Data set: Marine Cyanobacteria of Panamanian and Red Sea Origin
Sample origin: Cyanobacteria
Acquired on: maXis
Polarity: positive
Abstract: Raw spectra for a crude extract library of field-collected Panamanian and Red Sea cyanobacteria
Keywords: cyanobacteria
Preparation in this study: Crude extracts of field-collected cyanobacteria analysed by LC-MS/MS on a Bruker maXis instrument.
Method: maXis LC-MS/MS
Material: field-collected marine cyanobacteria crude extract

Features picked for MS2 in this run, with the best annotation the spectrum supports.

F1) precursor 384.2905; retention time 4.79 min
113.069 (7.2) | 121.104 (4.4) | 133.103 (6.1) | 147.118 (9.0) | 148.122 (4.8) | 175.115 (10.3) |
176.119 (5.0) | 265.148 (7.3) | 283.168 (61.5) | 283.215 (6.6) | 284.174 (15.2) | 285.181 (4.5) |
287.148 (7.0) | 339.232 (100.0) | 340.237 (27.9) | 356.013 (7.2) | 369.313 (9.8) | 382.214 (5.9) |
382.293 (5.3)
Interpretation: Composition C25H38NO2+; not identified further. Estimated probability 0.97.
Peaks: 133.103 C10H13+; 147.118 C11H15+; 283.168 C19H23O2+; 339.232 C23H31O2+ (loss of C2H7N)

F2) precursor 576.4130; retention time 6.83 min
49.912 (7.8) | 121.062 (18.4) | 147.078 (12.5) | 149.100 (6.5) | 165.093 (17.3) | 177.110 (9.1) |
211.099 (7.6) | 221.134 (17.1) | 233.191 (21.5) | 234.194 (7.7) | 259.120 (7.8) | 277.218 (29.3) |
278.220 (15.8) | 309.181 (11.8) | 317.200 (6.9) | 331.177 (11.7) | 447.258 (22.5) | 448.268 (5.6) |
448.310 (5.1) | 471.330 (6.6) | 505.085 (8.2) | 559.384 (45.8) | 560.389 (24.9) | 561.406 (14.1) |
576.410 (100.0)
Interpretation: Composition C30H58NO9+; not identified further. Class: Benzene and substituted derivatives. Estimated probability 1.00.
Peaks: 165.093 C10H13O2+; 177.110 C8H17O4+; 221.134 C17H17+; 233.191 C16H25O+; 277.218 C18H29O2+; 317.200 C16H29O6+; 331.177 C16H27O7+; 447.258 C22H39O9+; 471.330 C26H47O7+; 559.384 C30H55O9+ (loss of NH3); 576.410 precursor

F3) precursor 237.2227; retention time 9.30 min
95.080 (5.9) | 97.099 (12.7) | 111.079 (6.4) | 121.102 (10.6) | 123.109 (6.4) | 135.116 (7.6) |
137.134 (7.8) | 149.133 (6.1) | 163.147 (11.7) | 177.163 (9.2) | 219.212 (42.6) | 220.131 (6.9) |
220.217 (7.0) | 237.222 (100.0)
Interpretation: Composition C16H29O+; not identified further. Estimated probability 0.96.
Peaks: 97.099 C7H13+; 111.079 C7H11O+; 121.102 C9H13+; 135.116 C10H15+; 137.134 C10H17+; 149.133 C11H17+ (loss of C5H12O); 163.147 C12H19+ (loss of C4H10O); 177.163 C13H21+ (loss of C3H8O); 219.212 C16H27+ (loss of H2O); 237.222 precursor

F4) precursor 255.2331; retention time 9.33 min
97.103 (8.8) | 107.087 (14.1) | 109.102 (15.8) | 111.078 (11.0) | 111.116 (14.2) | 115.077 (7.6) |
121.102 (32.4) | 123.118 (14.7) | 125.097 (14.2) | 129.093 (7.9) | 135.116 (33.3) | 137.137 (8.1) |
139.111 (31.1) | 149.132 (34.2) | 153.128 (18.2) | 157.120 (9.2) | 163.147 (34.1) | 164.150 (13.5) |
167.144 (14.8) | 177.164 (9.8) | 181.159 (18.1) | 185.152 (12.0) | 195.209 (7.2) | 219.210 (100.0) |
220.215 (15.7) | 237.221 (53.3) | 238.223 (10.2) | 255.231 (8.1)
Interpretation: Composition C16H31O2+; not identified further. Estimated probability 1.00.
Peaks: 107.087 C8H11+; 109.102 C8H13+; 111.116 C8H15+; 115.077 C6H11O2+; 121.102 C9H13+; 123.118 C9H15+; 125.097 C8H13O+; 135.116 C10H15+; 139.111 C9H15O+; 153.128 C10H17O+; 167.144 C11H19O+ (loss of C5H12O); 177.164 C13H21+ (loss of C3H10O2); 181.159 C12H21O+ (loss of C4H10O); 185.152 C11H21O2+ (loss of C5H10); 195.209 C14H27+ (loss of C2H4O2); 219.210 C16H27+ (loss of 2 H2O); 237.221 C16H29O+ (loss of H2O); 255.231 precursor

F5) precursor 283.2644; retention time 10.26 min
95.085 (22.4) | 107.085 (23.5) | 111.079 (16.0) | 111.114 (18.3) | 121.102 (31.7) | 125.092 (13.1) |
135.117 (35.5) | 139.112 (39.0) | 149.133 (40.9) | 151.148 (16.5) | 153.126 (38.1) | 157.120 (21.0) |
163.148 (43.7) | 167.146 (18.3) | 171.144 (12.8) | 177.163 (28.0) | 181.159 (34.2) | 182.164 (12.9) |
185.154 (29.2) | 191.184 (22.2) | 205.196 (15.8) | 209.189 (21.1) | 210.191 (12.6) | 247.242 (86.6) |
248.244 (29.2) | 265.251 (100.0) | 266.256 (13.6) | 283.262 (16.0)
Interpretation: Composition C18H35O2+; not identified further. Class: Fatty Acyls. Estimated probability 1.00.
Peaks: 95.085 C7H11+; 107.085 C8H11+; 121.102 C9H13+; 135.117 C10H15+; 139.112 C9H15O+; 149.133 C11H17+; 151.148 C11H19+; 181.159 C12H21O+; 185.154 C11H21O2+ (loss of C7H14); 205.196 C15H25+ (loss of C3H10O2); 209.189 C14H25O+ (loss of C4H10O); 247.242 C18H31+ (loss of 2 H2O); 265.251 C18H33O+ (loss of H2O); 283.262 precursor

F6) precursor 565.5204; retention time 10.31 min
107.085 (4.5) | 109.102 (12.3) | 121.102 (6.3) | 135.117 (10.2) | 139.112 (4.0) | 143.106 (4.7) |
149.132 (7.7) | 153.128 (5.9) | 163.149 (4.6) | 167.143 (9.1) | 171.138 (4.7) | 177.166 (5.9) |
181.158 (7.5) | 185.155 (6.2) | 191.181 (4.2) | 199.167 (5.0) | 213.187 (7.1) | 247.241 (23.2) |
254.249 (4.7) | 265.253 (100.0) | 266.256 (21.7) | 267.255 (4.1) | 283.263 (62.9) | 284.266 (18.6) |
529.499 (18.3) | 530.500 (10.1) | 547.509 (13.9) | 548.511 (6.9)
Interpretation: Composition C36H69O4+; not identified further. Estimated probability 1.00.
Peaks: 107.085 C8H11+; 109.102 C8H13+; 121.102 C9H13+; 135.117 C10H15+; 143.106 C8H15O2+; 149.132 C11H17+; 153.128 C10H17O+; 163.149 C12H19+; 167.143 C11H19O+; 171.138 C10H19O2+; 177.166 C13H21+; 181.158 C12H21O+; 185.155 C11H21O2+; 191.181 C14H23+; 199.167 C12H23O2+; 213.187 C13H25O2+; 247.241 C18H31+; 265.253 C18H33O+; 283.263 C18H35O2+; 529.499 C36H65O2+ (loss of 2 H2O); 547.509 C36H67O3+ (loss of H2O)

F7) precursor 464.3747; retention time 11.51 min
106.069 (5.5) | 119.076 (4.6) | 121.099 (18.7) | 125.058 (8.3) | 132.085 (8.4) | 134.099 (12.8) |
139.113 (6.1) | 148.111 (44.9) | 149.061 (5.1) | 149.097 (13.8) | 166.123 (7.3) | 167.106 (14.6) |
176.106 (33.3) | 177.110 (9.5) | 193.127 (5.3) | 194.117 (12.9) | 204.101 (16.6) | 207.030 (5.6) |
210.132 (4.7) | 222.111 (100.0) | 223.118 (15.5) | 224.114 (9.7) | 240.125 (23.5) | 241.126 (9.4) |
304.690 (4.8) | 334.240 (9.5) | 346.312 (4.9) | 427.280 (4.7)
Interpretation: Composition C28H50NO4+; not identified further. Estimated probability 0.93.
Peaks: 121.099 C9H13+; 125.058 C7H9O2+; 139.113 C9H15O+; 148.111 C10H14N+; 149.061 C9H9O2+; 149.097 C10H13O+; 166.123 C10H16NO+; 167.106 C10H15O2+; 176.106 C11H14NO+; 194.117 C11H16NO2+; 204.101 C12H14NO2+; 222.111 C12H16NO3+; 240.125 C12H18NO4+; 334.240 C20H32NO3+; 346.312 C23H40NO+

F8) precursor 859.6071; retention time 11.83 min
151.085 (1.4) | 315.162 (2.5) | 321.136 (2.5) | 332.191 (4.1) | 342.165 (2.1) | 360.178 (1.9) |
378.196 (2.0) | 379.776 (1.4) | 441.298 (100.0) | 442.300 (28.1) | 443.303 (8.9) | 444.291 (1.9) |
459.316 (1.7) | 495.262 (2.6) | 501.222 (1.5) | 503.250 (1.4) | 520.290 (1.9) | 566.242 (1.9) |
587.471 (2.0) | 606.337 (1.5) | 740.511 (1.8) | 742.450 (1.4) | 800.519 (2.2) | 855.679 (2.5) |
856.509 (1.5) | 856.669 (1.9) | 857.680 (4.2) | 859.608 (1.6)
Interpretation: Composition C52H84NaO8+; not identified further. Estimated probability 0.99.

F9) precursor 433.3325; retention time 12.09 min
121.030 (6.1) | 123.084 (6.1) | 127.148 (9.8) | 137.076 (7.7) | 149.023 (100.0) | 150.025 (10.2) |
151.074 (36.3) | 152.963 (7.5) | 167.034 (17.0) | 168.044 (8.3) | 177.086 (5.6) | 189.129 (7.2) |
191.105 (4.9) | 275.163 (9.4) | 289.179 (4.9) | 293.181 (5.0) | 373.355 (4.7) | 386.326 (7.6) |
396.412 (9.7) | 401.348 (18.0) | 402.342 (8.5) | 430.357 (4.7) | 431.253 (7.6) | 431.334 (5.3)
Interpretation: Composition C27H45O4+; not identified further. Estimated probability 0.91.
Chance of each structure for C27H44O4 [M+H]+: 2-O-decyl 1-O-nonyl benzene-1,2-dicarboxylate, CCCCCCCCCCOC(=O)c1ccccc1C(=O)OCCCCCCCCC (16%); not listed (84%)
Peaks: 121.030 C7H5O2+; 127.148 C9H19+; 149.023 C8H5O3+; 151.074 C9H11O2+; 167.034 C8H7O4+; 189.129 C13H17O+; 191.105 C12H15O2+; 275.163 C17H23O3+; 289.179 C18H25O3+

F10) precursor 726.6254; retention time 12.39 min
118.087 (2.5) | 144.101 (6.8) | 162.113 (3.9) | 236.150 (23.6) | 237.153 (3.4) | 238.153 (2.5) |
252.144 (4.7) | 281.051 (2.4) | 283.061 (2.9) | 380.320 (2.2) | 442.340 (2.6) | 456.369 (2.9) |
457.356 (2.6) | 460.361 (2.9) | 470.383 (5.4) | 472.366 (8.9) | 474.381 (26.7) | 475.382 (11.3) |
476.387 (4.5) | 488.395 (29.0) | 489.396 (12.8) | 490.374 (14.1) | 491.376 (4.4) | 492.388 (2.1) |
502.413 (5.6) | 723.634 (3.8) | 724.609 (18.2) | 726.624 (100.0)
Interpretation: Ion C43H84NO7+, likely [M+H]+ of C43H83NO7; structure open. Class: Glycerolipids. Estimated probability 0.92.
Peaks: 118.087 C5H12NO2+; 144.101 C7H14NO2+; 162.113 C7H16NO3+; 236.150 C10H22NO5+; 252.144 C10H22NO6+; 380.320 C23H42NO3+; 456.369 C26H50NO5+; 457.356 C26H49O6+; 460.361 C25H50NO6+; 470.383 C27H52NO5+; 472.366 C26H50NO6+; 474.381 C26H52NO6+; 488.395 C27H54NO6+; 490.374 C26H52NO7+; 492.388 C26H54NO7+; 502.413 C28H56NO6+; 726.624 precursor

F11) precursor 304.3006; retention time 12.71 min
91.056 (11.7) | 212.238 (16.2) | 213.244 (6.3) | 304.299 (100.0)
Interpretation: Benzododecinium, CCCCCCCCCCCC[N+](C)(C)Cc1ccccc1 or a close isomer (C21H38N, [M]+). Estimated probability 0.97.
Chance of each structure for C21H38N [M]+: Benzododecinium, CCCCCCCCCCCC[N+](C)(C)Cc1ccccc1 (97%); not listed (3%)
Peaks: 91.056 C7H7+; 212.238 C14H30N+ (loss of C7H8); 304.299 precursor
